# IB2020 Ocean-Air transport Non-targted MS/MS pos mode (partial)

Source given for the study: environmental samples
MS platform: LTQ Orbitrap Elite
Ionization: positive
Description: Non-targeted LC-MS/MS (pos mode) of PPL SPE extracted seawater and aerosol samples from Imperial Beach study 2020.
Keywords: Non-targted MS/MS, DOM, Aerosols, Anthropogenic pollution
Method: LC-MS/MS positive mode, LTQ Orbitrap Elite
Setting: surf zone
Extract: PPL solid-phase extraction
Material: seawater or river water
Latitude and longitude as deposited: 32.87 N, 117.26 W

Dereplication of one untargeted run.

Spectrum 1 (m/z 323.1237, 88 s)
strong (>30%): 323.1214 [C15H19N2O6+ precursor]
medium (5-30%): 261.1469 277.1174 [C14H17N2O4+ (loss of CH2O2)] 305.1119 [C15H17N2O5+ (loss of H2O)]
weak (<5%): 261.1218 [C14H17N2O3+ (loss of CH2O3)] 279.1338 [C14H19N2O4+ (loss of CO2)] 287.1018 [C15H15N2O4+ (loss of 2 H2O)] 305.0755 305.1465 306.0942
What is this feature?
Ion formula C15H19N2O6+; adduct and structure open.

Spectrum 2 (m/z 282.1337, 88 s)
strong (>30%): 282.1323 [C14H20NO5+ precursor]
medium (5-30%): 224.0909 [C11H14NO4+ (loss of C3H6O)] 236.1271 [C13H18NO3+ (loss of CH2O2)] 264.1221 [C14H18NO4+ (loss of H2O)]
weak (<5%): 151.0749 [C9H11O2+] 162.0772 178.0852 [C10H12NO2+] 191.1056 [C12H15O2+ (loss of C2H5NO3)] 240.1215 [C12H18NO4+ (loss of C2H2O)] 264.0851
Identity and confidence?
Likely formula C14H19NO5 ([M+H]+, ion C14H20NO5+). Likely class: Carboxylic acids and derivatives.

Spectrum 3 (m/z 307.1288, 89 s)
strong (>30%): 307.1272 [C15H19N2O5+ precursor]
medium (5-30%): 289.1172 [C15H17N2O4+ (loss of H2O)]
weak (<5%): 236.1473 243.0832 245.1271 [C14H17N2O2+ (loss of CH2O3)] 261.1242 263.1369 279.1330 [C14H19N2O4+ (loss of CO)] 289.0806 290.0995
What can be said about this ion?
Ion formula C15H19N2O5+; adduct and structure open.

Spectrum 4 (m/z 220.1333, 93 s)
strong (>30%): 220.1319 [C13H18NO2+ precursor]
weak (<5%): 90.0545 [C3H8NO2+] 161.0784 174.0912 [C11H12NO+ (loss of C2H6O)] 192.0637 192.1010 [C11H14NO2+ (loss of C2H4)] 202.0830 202.1054 202.1214 [C13H16NO+ (loss of H2O)]
Identity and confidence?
Ion formula C13H18NO2+; adduct and structure open.

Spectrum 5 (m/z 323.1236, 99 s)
strong (>30%): 323.1238 [C15H19N2O6+ precursor]
medium (5-30%): 277.1167 [C14H17N2O4+ (loss of CH2O2)] 305.1129 [C15H17N2O5+ (loss of H2O)]
weak (<5%): 261.1214 [C14H17N2O3+ (loss of CH2O3)] 278.1005 [C14H16NO5+ (loss of CH3NO)] 279.1331 [C14H19N2O4+ (loss of CO2)] 287.1019 [C15H15N2O4+ (loss of 2 H2O)] 305.0766 305.1493 306.0958 [C15H16NO6+ (loss of NH3)]
Annotation?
Ion formula C15H19N2O6+; adduct and structure open.
